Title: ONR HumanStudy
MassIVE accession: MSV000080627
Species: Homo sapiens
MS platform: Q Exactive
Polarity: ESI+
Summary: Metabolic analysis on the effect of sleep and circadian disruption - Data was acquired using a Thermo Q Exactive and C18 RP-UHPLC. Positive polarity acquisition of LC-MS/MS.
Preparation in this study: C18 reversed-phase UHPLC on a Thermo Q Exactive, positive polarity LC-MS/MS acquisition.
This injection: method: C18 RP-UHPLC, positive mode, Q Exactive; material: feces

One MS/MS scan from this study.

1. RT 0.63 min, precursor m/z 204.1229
55.935/12 | 60.045/21 | 81.070/44 (C6H9+ (C3H9NO4 lost)) | 84.081/14 | 95.086/9 (C7H11+ (C2H7NO4 lost)) | 97.065/13 (C6H9O+ (C3H9NO3 lost)) | 99.045/9 (C5H7O2+ (C4H11NO2 lost)) | 99.080/21 (C6H11O+ (C3H7NO3 lost)) | 109.065/38 (C7H9O+ (C2H9NO3 lost)) | 123.082/15 | 123.946/10 | 127.075/32 (C7H11O2+ (C2H7NO2 lost)) | 128.951/24 | 132.102/11 | 139.982/18 | 141.091/100 (C8H13O2+ (CH5NO2 lost)) | 141.978/16 | 142.096/12 | 146.060/47 | 146.962/20 | 151.075/17 (C9H11O2+ (2 H2O + NH3 lost)) | 163.940/45 | 169.086/89 (C9H13O3+ (H2O + NH3 lost)) | 170.089/11 | 178.050/40 | 181.951/31 | 187.097/37 (C9H15O4+ (NH3 lost)) | 188.071/58

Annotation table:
1 (204.1229): Ion formula C9H18NO4+; adduct and structure open.
